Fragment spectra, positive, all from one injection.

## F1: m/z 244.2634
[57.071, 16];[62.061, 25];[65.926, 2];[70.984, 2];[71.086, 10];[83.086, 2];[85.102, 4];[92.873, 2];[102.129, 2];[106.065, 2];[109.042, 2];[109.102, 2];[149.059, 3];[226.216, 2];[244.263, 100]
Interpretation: C15H34NO+; most likely C15H33NO as [M+H]+. No structure assigned. Estimated probability 0.96. Observed at 2.5 min.
Peak assignments: 57.071 C4H9+; 62.061 C2H8NO+; 71.086 C5H11+; 83.086 C6H11+; 85.102 C6H13+; 102.129 C6H16N+; 109.102 C8H13+; 244.263 precursor
Candidates for C15H33NO [M+H]+, with the chance of each: 2-(tridecan-2-ylamino)ethanol, CCCCCCCCCCCC(C)NCCO: 15%; not listed: 85%

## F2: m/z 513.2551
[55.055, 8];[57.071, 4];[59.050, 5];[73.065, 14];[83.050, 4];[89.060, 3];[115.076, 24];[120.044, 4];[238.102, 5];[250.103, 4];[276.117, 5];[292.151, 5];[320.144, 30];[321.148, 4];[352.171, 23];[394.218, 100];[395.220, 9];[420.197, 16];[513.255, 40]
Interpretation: C32H34FN2O3+; most likely C32H33FN2O3 as [M+H]+. No structure assigned. Class: Pyrroles. Estimated probability 0.94. Observed at 2.7 min.
Peak assignments: 55.055 C4H7+; 59.050 C3H7O+; 73.065 C4H9O+; 115.076 C6H11O2+; 292.151 C20H19FN+; 320.144 C24H18N+; 394.218 C28H28NO+; 513.255 precursor
Candidates for C32H33FN2O3 [M+H]+, with the chance of each: COC(=O)CCCCn1c(-c2ccc(F)cc2)c(-c2ccccc2)c(C(=O)Nc2ccccc2)c1C(C)C (in silico): 22%; not listed: 78%

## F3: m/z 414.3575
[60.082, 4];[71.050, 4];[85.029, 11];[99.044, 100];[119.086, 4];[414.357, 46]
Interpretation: Ion formula C24H48NO4+; adduct and structure open. Estimated probability 0.97. Observed at 4.2 min.
Peak assignments: 60.082 C3H10N+; 85.029 C4H5O2+; 99.044 C5H7O2+; 414.357 precursor

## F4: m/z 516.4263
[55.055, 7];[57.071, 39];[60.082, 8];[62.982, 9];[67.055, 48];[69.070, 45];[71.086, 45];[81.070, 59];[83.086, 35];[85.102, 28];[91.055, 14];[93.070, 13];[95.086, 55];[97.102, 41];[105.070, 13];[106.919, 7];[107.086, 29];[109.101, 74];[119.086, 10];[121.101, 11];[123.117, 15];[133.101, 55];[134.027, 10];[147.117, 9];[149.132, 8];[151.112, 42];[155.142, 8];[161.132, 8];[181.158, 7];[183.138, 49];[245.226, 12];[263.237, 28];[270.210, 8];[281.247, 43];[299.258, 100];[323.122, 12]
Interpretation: C29H58NO6+; most likely C29H54O6 as [M+NH4]+. No structure assigned. Class: Fatty Acyls. Estimated probability 0.96. Observed at 5.3 min.
Peak assignments: 55.055 C4H7+; 57.071 C4H9+; 67.055 C5H7+; 69.070 C5H9+; 71.086 C5H11+; 81.070 C6H9+; 83.086 C6H11+; 85.102 C6H13+; 91.055 C7H7+; 93.070 C7H9+; 95.086 C7H11+; 97.102 C7H13+; 105.070 C8H9+; 107.086 C8H11+; 109.101 C8H13+; 119.086 C9H11+; 121.101 C9H13+; 123.117 C9H15+; 133.101 C10H13+; 147.117 C11H15+; 149.132 C11H17+; 151.112 C10H15O+; 181.158 C12H21O+; 183.138 C11H19O2+; 299.258 C18H35O3+

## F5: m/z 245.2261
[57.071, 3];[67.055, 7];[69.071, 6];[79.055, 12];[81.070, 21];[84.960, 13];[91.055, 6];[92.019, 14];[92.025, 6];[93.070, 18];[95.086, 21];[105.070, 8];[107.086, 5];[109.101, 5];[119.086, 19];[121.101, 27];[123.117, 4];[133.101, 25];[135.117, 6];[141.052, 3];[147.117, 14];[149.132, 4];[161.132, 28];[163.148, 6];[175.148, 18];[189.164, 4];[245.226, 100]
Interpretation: Ion formula C18H29+; adduct and structure open. Estimated probability 1.00. Observed at 4.7 min.
Peak assignments: 57.071 C4H9+; 67.055 C5H7+; 69.071 C5H9+; 79.055 C6H7+; 81.070 C6H9+; 91.055 C7H7+; 93.070 C7H9+; 95.086 C7H11+; 105.070 C8H9+; 107.086 C8H11+; 109.101 C8H13+; 119.086 C9H11+; 121.101 C9H13+; 123.117 C9H15+; 133.101 C10H13+; 135.117 C10H15+; 147.117 C11H15+ (C7H14 lost); 149.132 C11H17+ (C7H12 lost); 161.132 C12H17+ (C6H12 lost); 163.148 C12H19+ (C6H10 lost); 175.148 C13H19+ (C5H10 lost); 189.164 C14H21+ (C4H8 lost); 245.226 precursor
Candidates for C18H30O [M+H-H2O]+, with the chance of each: octadeca-7,9,12,15-tetraen-6-ol, CCC=CCC=CCC=CC=CC(O)CCCCC: 44%; octadeca-3,6,10,12-tetraen-9-ol, CCC=CCC=CCC(O)C=CC=CCCCCC: 6%; octadeca-4,6,9,12-tetraen-3-ol, CCCCCC=CCC=CCC=CC=CC(O)CC: 4%; not listed: 46%

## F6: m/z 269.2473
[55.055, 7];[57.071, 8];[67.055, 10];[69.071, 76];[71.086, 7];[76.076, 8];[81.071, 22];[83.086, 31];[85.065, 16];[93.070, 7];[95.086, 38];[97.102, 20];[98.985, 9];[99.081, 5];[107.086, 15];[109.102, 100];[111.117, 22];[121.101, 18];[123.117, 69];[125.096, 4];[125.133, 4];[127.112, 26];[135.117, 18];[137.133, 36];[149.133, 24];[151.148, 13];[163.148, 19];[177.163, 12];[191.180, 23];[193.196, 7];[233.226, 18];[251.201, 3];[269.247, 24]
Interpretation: C17H33O2+; most likely C17H32O2 as [M+H]+. No structure assigned. Estimated probability 0.86. Observed at 2.9 min.
Peak assignments: 55.055 C4H7+; 57.071 C4H9+; 67.055 C5H7+; 69.071 C5H9+; 71.086 C5H11+; 81.071 C6H9+; 83.086 C6H11+; 85.065 C5H9O+; 93.070 C7H9+; 95.086 C7H11+; 97.102 C7H13+; 99.081 C6H11O+; 107.086 C8H11+; 109.102 C8H13+; 111.117 C8H15+; 121.101 C9H13+; 123.117 C9H15+; 125.133 C9H17+; 127.112 C8H15O+; 135.117 C10H15+; 137.133 C10H17+; 151.148 C11H19+; 191.180 C14H23+ (C3H10O2 lost); 193.196 C14H25+ (C3H8O2 lost); 269.247 precursor
Candidates for C17H32O2 [M+H]+, with the chance of each: CC(O)CC1C(C)(O)CCC2C(C)(C)CCCC21C: 16%; not listed: 84%

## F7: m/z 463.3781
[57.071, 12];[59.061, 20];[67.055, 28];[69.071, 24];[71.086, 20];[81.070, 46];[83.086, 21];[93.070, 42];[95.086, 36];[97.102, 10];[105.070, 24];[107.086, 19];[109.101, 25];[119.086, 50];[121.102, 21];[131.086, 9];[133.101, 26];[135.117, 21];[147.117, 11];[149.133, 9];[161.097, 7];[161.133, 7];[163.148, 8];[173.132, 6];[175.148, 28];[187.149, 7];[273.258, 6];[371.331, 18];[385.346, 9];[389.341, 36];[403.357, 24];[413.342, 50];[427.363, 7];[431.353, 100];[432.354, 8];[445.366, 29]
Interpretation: Ion formula C29H51O4+; adduct and structure open. Estimated probability 0.97. Observed at 5.1 min.
Peak assignments: 57.071 C4H9+; 67.055 C5H7+; 69.071 C5H9+; 71.086 C5H11+; 81.070 C6H9+; 83.086 C6H11+; 93.070 C7H9+; 95.086 C7H11+; 97.102 C7H13+; 105.070 C8H9+; 107.086 C8H11+; 109.101 C8H13+; 119.086 C9H11+; 121.102 C9H13+; 131.086 C10H11+; 133.101 C10H13+; 135.117 C10H15+; 147.117 C11H15+; 149.133 C11H17+; 161.097 C11H13O+; 161.133 C12H17+; 163.148 C12H19+; 175.148 C13H19+; 187.149 C14H19+; 273.258 C20H33+; 403.357 C27H47O2+ (C2H4O2 lost); 413.342 C28H45O2+ (CH6O2 lost); 431.353 C28H47O3+ (CH4O lost)

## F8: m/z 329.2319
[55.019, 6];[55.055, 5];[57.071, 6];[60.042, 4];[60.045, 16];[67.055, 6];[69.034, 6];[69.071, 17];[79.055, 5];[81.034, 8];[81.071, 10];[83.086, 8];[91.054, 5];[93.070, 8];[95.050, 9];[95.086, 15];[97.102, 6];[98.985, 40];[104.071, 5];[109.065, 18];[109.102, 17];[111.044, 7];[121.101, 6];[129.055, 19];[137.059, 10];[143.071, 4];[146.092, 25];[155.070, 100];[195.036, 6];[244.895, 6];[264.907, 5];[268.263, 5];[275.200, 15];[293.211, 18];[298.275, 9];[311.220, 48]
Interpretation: Ion formula C18H33O5+; adduct and structure open. Estimated probability 0.93. Observed at 3.0 min.
Peak assignments: 55.019 C3H3O+; 55.055 C4H7+; 57.071 C4H9+; 67.055 C5H7+; 69.034 C4H5O+; 69.071 C5H9+; 79.055 C6H7+; 81.034 C5H5O+; 81.071 C6H9+; 83.086 C6H11+; 91.054 C7H7+; 93.070 C7H9+; 95.050 C6H7O+; 95.086 C7H11+; 97.102 C7H13+; 109.065 C7H9O+; 109.102 C8H13+; 111.044 C6H7O2+; 121.101 C9H13+; 129.055 C6H9O3+; 137.059 C8H9O2+; 143.071 C7H11O3+; 155.070 C8H11O3+; 293.211 C18H29O3+ (2 H2O lost)

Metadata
Source: Homo sapiens
Instrument: Q-Exactive MS
Study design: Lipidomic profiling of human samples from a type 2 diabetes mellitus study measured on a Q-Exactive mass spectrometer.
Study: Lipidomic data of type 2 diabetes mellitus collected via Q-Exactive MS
